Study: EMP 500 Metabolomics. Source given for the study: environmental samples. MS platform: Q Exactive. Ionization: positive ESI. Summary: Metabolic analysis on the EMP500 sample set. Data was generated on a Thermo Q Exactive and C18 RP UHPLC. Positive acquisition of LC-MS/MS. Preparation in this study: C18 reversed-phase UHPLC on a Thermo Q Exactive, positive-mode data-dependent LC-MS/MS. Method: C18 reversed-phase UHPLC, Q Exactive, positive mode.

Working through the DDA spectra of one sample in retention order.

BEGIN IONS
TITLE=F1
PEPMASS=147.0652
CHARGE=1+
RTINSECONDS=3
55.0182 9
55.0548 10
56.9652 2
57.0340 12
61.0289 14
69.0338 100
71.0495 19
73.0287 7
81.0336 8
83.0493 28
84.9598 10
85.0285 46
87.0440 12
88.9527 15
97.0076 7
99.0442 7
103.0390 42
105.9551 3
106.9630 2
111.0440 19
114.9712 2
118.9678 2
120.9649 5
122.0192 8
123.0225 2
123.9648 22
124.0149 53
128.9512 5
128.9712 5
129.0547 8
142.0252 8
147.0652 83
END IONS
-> Ion formula C6H11O4+; adduct and structure open.
Assigned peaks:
- m/z 147.0652 precursor
- m/z 129.0547 C6H9O3+ (H2O lost)
- m/z 111.0440 C6H7O2+ (2 H2O lost)
- m/z 103.0390 C4H7O3+ (C2H4O lost)
- m/z 99.0442 C5H7O2+ (CH4O2 lost)
- m/z 87.0440 C4H7O2+ (C2H4O2 lost)
- m/z 85.0285 C4H5O2+ (C2H6O2 lost)
- m/z 83.0493 C5H7O+ (CH2O2 + H2O lost)
- m/z 81.0336 C5H5O+ (CH6O3 lost)
- m/z 73.0287 C3H5O2+ (C3H6O2 lost)
- m/z 71.0495 C4H7O+ (C2H4O3 lost)
- m/z 69.0338 C4H5O+ (C2H6O3 lost)
- m/z 61.0289 C2H5O2+ (C4H6O2 lost)
- m/z 57.0340 C3H5O+ (C3H6O3 lost)
- m/z 55.0548 C4H7+ (C2H4O4 lost)
- m/z 55.0182 C3H3O+ (C3H8O3 lost)
Ranked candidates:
- Isosorbide, OC1COC2C(O)COC12 as [M+H]+ (21%)
- 1,5-anhydro-glucitol, OCC1OCC(O)C(O)C1O as [M+H-H2O]+ (8%)
- Arabino-2-deoxyhexose, OCC1OC(O)CC(O)C1O as [M+H-H2O]+ (7%)
- 2-[(1R)-1,2-dihydroxyethyl]oxolane-3,4-diol, OCC(O)C1OCC(O)C1O as [M+H-H2O]+ (5%)
- 5-[(1R)-1,2-dihydroxyethyl]oxolane-2,4-diol, OCC(O)C1OC(O)CC1O as [M+H-H2O]+ (3%)
- not listed (56%)

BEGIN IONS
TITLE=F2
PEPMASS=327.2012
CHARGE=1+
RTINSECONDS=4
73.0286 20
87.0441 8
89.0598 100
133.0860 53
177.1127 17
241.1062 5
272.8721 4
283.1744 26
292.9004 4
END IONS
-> Best structure, with high confidence: heptaethylene glycol, OCCOCCOCCOCCOCCOCCOCCO (C14H30O8, [M+H]+). Likely class: Organooxygen compounds.
Assigned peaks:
- m/z 283.1744 C12H27O7+ (C2H4O lost)
- m/z 177.1127 C8H17O4+ (C6H14O4 lost)
- m/z 133.0860 C6H13O3+ (C8H18O5 lost)
- m/z 89.0598 C4H9O2+
- m/z 87.0441 C4H7O2+
- m/z 73.0286 C3H5O2+
Ranked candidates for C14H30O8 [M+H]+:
- heptaethylene glycol, OCCOCCOCCOCCOCCOCCOCCO (99%)
- not listed (1%)

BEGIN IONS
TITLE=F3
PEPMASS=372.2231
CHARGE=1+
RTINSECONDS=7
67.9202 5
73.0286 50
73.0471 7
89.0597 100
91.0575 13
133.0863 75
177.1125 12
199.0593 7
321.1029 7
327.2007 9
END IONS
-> Ion C15H34NO9+, likely [M+NH4]+ of C15H30O9; structure open. Likely class: Carboxylic acids and derivatives.
Assigned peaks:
- m/z 327.2007 C14H31O8+ (CH3NO lost)
- m/z 199.0593 C9H11O5+ (C6H23NO4 lost)
- m/z 177.1125 C8H17O4+ (C7H17NO5 lost)
- m/z 133.0863 C6H13O3+
- m/z 89.0597 C4H9O2+
- m/z 73.0286 C3H5O2+
Ranked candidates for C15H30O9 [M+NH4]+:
- O=COCCOCCOCCOCCOCCOCCOCCO (in silico) (22%)
- O=C(O)CCOCCOCCOCCOCCOCCOCCO (5%)
- not listed (73%)

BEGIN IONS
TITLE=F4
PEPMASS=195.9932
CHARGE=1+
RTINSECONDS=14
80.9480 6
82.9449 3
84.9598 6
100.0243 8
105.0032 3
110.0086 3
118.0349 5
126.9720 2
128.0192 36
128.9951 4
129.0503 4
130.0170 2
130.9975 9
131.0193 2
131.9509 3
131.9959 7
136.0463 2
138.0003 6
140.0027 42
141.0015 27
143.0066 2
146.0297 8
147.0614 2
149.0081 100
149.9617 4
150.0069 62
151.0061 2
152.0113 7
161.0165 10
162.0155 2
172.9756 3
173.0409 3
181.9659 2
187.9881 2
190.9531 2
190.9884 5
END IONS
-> Not annotated.

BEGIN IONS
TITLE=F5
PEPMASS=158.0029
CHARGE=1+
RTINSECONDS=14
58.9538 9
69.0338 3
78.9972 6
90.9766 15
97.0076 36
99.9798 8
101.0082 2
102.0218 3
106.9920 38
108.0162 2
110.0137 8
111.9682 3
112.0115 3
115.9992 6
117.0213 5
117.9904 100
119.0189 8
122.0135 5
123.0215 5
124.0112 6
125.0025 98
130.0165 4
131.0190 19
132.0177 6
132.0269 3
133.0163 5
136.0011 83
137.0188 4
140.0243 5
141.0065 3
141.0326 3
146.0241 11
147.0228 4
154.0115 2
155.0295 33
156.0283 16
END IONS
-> No annotation.

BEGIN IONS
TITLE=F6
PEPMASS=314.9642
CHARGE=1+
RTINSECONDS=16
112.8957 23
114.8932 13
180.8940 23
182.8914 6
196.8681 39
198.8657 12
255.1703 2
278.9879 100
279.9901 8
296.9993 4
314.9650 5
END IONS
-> Unassigned.

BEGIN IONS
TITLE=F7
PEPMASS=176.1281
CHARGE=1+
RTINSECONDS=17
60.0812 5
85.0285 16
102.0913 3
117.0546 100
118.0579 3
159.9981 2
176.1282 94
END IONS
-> Ion formula C8H18NO3+; adduct and structure open. Likely class: Organonitrogen compounds.
Assigned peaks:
- m/z 176.1282 precursor
- m/z 117.0546 C5H9O3+ (C3H9N lost)
- m/z 85.0285 C4H5O2+ (C4H13NO lost)
- m/z 60.0812 C3H10N+ (C5H8O3 lost)

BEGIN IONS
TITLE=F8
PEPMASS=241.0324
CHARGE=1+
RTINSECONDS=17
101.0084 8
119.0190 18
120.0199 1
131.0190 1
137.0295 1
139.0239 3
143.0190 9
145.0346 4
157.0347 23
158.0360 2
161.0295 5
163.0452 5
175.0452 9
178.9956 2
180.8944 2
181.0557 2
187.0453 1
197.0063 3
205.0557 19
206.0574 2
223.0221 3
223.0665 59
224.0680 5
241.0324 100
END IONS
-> Unassigned.

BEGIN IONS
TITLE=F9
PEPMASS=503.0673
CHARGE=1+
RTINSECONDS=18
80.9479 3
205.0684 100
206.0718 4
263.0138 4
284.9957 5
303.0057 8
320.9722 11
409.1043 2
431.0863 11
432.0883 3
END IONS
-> No confident match or formula.

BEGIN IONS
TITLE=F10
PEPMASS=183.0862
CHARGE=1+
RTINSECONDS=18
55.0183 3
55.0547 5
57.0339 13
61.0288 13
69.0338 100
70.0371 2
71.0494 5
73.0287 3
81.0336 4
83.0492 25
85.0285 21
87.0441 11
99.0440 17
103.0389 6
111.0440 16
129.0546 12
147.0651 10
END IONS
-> Level 3: C6H14O6 | [M+H]+ | Mannitol or isomer | OC(CO)C(O)C(O)C(O)CO.
Assigned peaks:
- m/z 147.0651 C6H11O4+ (2 H2O lost)
- m/z 129.0546 C6H9O3+ (3 H2O lost)
- m/z 111.0440 C6H7O2+ (H8O4 lost)
- m/z 103.0389 C4H7O3+ (C2H8O3 lost)
- m/z 99.0440 C5H7O2+ (CH8O4 lost)
- m/z 87.0441 C4H7O2+ (C2H8O4 lost)
- m/z 85.0285 C4H5O2+ (C2H10O4 lost)
- m/z 83.0492 C5H7O+ (CH8O5 lost)
- m/z 81.0336 C5H5O+ (CH10O5 lost)
- m/z 73.0287 C3H5O2+ (C3H10O4 lost)
- m/z 71.0494 C4H7O+ (C2H8O5 lost)
- m/z 69.0338 C4H5O+ (C2H10O5 lost)
- m/z 61.0288 C2H5O2+ (C4H10O4 lost)
- m/z 57.0339 C3H5O+ (C3H10O5 lost)
- m/z 55.0547 C4H7+ (C2H8O6 lost)
- m/z 55.0183 C3H3O+ (C3H12O5 lost)

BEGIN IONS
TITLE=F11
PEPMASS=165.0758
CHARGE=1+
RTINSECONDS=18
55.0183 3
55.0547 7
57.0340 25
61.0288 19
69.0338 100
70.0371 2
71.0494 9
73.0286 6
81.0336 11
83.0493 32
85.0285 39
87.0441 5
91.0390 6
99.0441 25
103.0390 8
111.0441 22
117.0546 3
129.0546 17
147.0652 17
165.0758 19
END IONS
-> Ion formula C6H13O5+; adduct and structure open. Likely class: Organooxygen compounds.
Assigned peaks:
- m/z 165.0758 precursor
- m/z 147.0652 C6H11O4+ (H2O lost)
- m/z 129.0546 C6H9O3+ (2 H2O lost)
- m/z 111.0441 C6H7O2+ (3 H2O lost)
- m/z 103.0390 C4H7O3+ (C2H6O2 lost)
- m/z 99.0441 C5H7O2+ (CH6O3 lost)
- m/z 91.0390 C3H7O3+ (C3H6O2 lost)
- m/z 87.0441 C4H7O2+ (C2H6O3 lost)
- m/z 85.0285 C4H5O2+ (C2H8O3 lost)
- m/z 83.0493 C5H7O+ (CH6O4 lost)
- m/z 81.0336 C5H5O+ (CH8O4 lost)
- m/z 73.0286 C3H5O2+ (C3H8O3 lost)
- m/z 71.0494 C4H7O+ (C2H6O4 lost)
- m/z 69.0338 C4H5O+ (C2H8O4 lost)
- m/z 61.0288 C2H5O2+ (C4H8O3 lost)
- m/z 57.0340 C3H5O+ (C3H8O4 lost)
- m/z 55.0547 C4H7+ (C2H6O5 lost)

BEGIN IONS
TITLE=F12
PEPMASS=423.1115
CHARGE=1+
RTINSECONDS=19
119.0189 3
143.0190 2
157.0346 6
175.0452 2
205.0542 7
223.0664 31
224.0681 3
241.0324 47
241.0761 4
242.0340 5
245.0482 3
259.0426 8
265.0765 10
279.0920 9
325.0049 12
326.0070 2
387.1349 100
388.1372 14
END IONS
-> Unknown.
